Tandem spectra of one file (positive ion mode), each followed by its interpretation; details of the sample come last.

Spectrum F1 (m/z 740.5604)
strong (>30%): 740.549 599.498
medium (5-30%): 184.073 [C5H15NO4P+]
weak (<5%): 681.500 729.592 692.494 557.504 263.240
Result: Composition C42H79NO7P+; not identified further. Estimated probability 0.91. It comes off at 6.1 min.

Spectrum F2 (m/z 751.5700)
strong (>30%): 751.570 [precursor]
medium (5-30%): 692.497 [C38H72NNaO6P+ loss of C3H9N] 568.508 184.074
weak (<5%): 692.546 732.559 478.331 [C24H49NO6P+] 476.323 549.488 504.342 124.999 732.534 733.502
Result: Lipid SM 36:2;O2 (C41H81N2O6P, [M+Na]+); chains and positions are not fixed. Estimated probability 0.95. It comes off at 6.2 min.

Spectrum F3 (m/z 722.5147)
strong (>30%): 722.510 [precursor]
medium (5-30%): 359.257 [C23H35O3+] 364.260 [C18H39NO4P+] 581.489
weak (<5%): 184.072 [C5H15NO4P+] 482.264 [C25H41NO6P+] 361.271 266.284 [C18H36N+] 185.076 279.268 [C19H35O+] 704.498 362.244 201.161 186.077
Result: Composition C41H73NO7P+; not identified further. Likely class: Glycerophospholipids. Estimated probability 1.00. It comes off at 6.4 min.

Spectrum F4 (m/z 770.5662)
strong (>30%): 770.570 [precursor]
medium (5-30%): 184.072 [C5H15NO4P+] 581.538 758.569
weak (<5%): 759.570 580.537 760.570 753.556 579.541 721.492 597.481 185.078 760.547 579.518 629.530
Result: Formula only (level 4): ion C43H81NO8P+; adduct uncertain. It comes off at 6.5 min.

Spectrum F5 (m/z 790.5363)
strong (>30%): 184.073 [C5H15NO4P+] 649.517
weak (<5%): 550.328 788.029 784.584
Result: Composition C45H77NO8P+; not identified further. Likely class: Glycerophospholipids. Estimated probability 0.94. It comes off at 6.5 min.

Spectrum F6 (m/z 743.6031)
strong (>30%): 743.602 [precursor] 184.073 [C5H15NO4P+]
medium (5-30%): 602.520
weak (<5%): 601.515 725.590 125.001 185.078
Result: sphingomyelin; SM 37:2;O2; C42H83N2O6P; [M+H]+. It comes off at 6.5 min.

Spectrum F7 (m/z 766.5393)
strong (>30%): 625.518 [C41H69O4+]
medium (5-30%): 184.073 [C5H15NO4P+] 339.288 [C21H39O3+]
weak (<5%): 731.602 758.564 581.541
Result: Composition C43H77NO8P+; not identified further. Likely class: Glycerophospholipids. Estimated probability 1.00. It comes off at 6.5 min.

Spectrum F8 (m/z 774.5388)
strong (>30%): 385.273 390.276 [C20H41NO4P+] 184.073 [C5H15NO4P+]
medium (5-30%): 633.523 760.582 185.076 508.282 [C27H43NO6P+] 761.584 769.592
weak (<5%): 772.586 770.589 762.586 756.529 186.077 768.586 292.300
Result: Composition C45H77NO7P+; not identified further. Likely class: Glycerophospholipids. Estimated probability 0.99. It comes off at 6.8 min.

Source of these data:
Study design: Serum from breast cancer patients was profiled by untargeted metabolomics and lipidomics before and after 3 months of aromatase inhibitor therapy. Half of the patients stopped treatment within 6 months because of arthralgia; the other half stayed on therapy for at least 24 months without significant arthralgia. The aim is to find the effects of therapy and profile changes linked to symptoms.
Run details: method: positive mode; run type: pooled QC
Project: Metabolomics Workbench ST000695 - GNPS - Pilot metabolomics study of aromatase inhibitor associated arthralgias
